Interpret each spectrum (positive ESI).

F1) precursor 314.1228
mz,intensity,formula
111.0440,999,C6H7O2+
126.0549,759,C6H8NO2+
128.0706,446,C6H10NO2+
110.0600,437,C6H8NO+
83.0492,414,C5H7O+
314.1225,413,C14H20NO7+ precursor
144.0653,389,C6H10NO3+
254.1025,365,C12H16NO5+ (C2H4O2 lost)
188.0708,296,C11H10NO2+
272.1132,275,C12H18NO6+ (C2H2O lost)
Annotation: Composition C14H20NO7+; not identified further. (p = 0.94). Elutes at 2.7 min.

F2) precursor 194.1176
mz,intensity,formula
194.1173,999,C11H16NO2+ precursor
133.1011,403,C10H13+ (CH3NO2 lost)
94.0651,394,C6H8N+
135.0439,370,C8H7O2+ (C3H9N lost)
58.0656,113,C3H8N+
101.0597,110,C5H9O2+ (C6H7N lost)
55.0547,102,C4H7+
134.1043,98,
108.0810,63,C7H10N+ (C4H6O2 lost)
105.0698,52,C8H9+ (C3H7NO2 lost)
Annotation: Composition C11H16NO2+; not identified further. (p = 1.00). Elutes at 2.8 min.
Structure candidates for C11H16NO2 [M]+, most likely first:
(4-carboxyphenyl)methyl-trimethylazanium, C[N+](C)(C)Cc1ccc(C(=O)O)cc1: 0.18
(3-carboxyphenyl)methyl-trimethylazanium, C[N+](C)(C)Cc1cccc(C(=O)O)c1: 0.04
not listed: 0.78

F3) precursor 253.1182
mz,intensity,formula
235.1077,999,C12H15N2O3+ (H2O lost)
253.1193,316,C12H17N2O4+ precursor
207.1131,123,C11H15N2O2+ (CH2O2 lost)
217.0966,91,C12H13N2O2+ (2 H2O lost)
147.0914,50,C9H11N2+
161.1076,49,C10H13N2+ (C2H4O4 lost)
175.0868,42,C10H11N2O+ (C2H6O3 lost)
124.0758,28,
152.1076,22,
194.0278,22,
Annotation: C12H17N2O4+; most likely C12H16N2O4 as [M+H]+. No structure assigned. (p = 0.97). Elutes at 2.8 min.
Structure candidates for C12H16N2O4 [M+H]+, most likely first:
3-ethyl-2,5-pyrazinedipropanoic acid, CCc1nc(CCC(=O)O)cnc1CCC(=O)O: 0.32
Cc1nc(CCC(=O)O)c(C)nc1CCC(=O)O: 0.13
OCC1Cc2nc3c(nc2CO1)C(CO)OCC3: 0.05
not listed: 0.50

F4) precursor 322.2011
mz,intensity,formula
322.2012,999,C18H28NO4+ precursor
204.1384,389,C13H18NO+
222.1491,285,C13H20NO2+
101.0597,208,C5H9O2+
55.0548,119,C4H7+
83.0492,69,C5H7O+
84.0809,49,C5H10N+
176.1429,20,C12H18N+
59.0495,19,C3H7O+
205.1408,17,
Annotation: Composition C18H28NO4+; not identified further. (p = 1.00). Elutes at 2.8 min.

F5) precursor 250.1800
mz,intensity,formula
250.1799,999,C15H24NO2+ precursor
150.1277,564,C10H16N+
101.0597,235,C5H9O2+
55.0547,113,C4H7+
83.0492,70,C5H7O+
93.0697,17,
84.0806,14,
204.1013,14,
151.1311,14,
107.0856,13,
Annotation: Composition C15H24NO2+; not identified further. (p = 1.00). Elutes at 2.9 min.

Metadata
Sample origin: Mus musculus
Instrument: Q Exactive
Study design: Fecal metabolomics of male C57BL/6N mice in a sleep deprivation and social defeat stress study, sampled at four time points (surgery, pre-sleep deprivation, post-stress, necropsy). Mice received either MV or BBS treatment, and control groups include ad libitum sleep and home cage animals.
Treatment: BBS (control)
Method: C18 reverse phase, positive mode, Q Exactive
Strain: C57BL/6N
Latitude and longitude as deposited: 42.06 N, 87.67 W
Material: stool
Sleep: sleep deprivation
Time: surgery
Extract: methanol-water (1:1)
Data set: ONR Primary - Stool
Keywords: sleep, GNPS, ONR, Stool, Metabolomics
Accession: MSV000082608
